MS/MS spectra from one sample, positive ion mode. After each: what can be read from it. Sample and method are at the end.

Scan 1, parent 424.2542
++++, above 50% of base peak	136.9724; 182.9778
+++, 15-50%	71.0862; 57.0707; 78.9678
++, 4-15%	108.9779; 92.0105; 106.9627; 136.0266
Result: C20H42NO4S2+; most likely C20H38O4S2 as [M+NH4]+. No structure assigned. Confidence 0.93. Retention 47.4 min.
Fragment ions: 57.0707 = C4H9+; 71.0862 = C5H11+; 78.9678 = CH3S2+; 106.9627 = C2H3OS2+; 108.9779 = C2H5OS2+; 136.9724 = C3H5O2S2+; 182.9778 = C4H7O4S2+
Candidates for C20H38O4S2 [M+NH4]+, with the chance of each: CCCCC(CC)COC(=O)CSSCC(=O)OCC(CC)CCCC 21%; CC(C)CCCCCOC(=O)CSSCC(=O)OCCCCCC(C)C 7%; octyl 2-[(2-octoxy-2-oxoethyl)disulfanyl]acetate, CCCCCCCCOC(=O)CSSCC(=O)OCCCCCCCC 4%; CCCCCC(CC)OC(=O)CSSCC(=O)OC(CC)CCCCC 4%; none of these 64%

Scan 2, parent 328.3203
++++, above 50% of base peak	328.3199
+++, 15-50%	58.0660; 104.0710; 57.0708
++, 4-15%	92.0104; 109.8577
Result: Ion formula C20H42NO2+; adduct and structure open. Confidence 1.00. Retention 48.0 min.
Fragment ions: 57.0708 = C4H9+; 58.0660 = C3H8N+; 104.0710 = C4H10NO2+; 328.3199 = C20H42NO2+ precursor
Candidates for C20H41NO2 [M+H]+, with the chance of each: carboxymethyl-hexadecyl-dimethylazanium, CCCCCCCCCCCCCCCC[N+](C)(C)CC(=O)[O-] 10%; none of these 90%

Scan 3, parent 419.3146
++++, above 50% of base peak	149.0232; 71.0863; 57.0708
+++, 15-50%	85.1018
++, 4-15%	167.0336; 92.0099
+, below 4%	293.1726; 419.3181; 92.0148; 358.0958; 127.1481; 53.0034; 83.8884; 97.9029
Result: Diisononyl phthalate, C26H42O4, [M+H]+, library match (level 2). SMILES CC(C)CCCCCCOC(=O)c1ccccc1C(=O)OCCCCCCC(C)C The spectrum does not separate it from Maxacalcitol (C=C1C(=CC=C2CCCC3(C)C2CCC3C(C)OCCC(C)(C)O)CC(O)CC1O). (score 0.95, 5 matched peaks). Retention 49.8 min.
Fragment ions: 57.0708 = C4H9+; 71.0863 = C5H11+; 85.1018 = C6H13+; 149.0232 = C8H5O3+; 419.3181 = C26H43O4+ precursor

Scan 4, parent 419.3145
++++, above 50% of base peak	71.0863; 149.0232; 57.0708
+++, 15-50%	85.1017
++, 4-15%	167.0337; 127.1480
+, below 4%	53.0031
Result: C26H42O4, seen as [M+H]+. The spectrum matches Diisononyl phthalate, CC(C)CCCCCCOC(=O)c1ccccc1C(=O)OCCCCCCC(C)C (MSI level 2). Regioisomers cannot be ruled out by MS2. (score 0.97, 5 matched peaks). Retention 50.0 min.
Fragment ions: 57.0708 = C4H9+; 71.0863 = C5H11+; 85.1017 = C6H13+; 149.0232 = C8H5O3+

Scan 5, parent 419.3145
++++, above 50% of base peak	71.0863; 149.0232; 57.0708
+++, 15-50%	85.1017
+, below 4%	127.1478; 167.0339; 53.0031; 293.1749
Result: Neutral formula C26H42O4 ([M+H]+); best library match Diisononyl phthalate, SMILES CC(C)CCCCCCOC(=O)c1ccccc1C(=O)OCCCCCCC(C)C. No standard was run, so an isomer is possible. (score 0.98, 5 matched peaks). Retention 50.2 min.
Fragment ions: 57.0708 = C4H9+; 71.0863 = C5H11+; 85.1017 = C6H13+; 149.0232 = C8H5O3+; 293.1749 = C17H25O4+ (C9H18 lost)

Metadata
Instrument: Q Exactive
Sample: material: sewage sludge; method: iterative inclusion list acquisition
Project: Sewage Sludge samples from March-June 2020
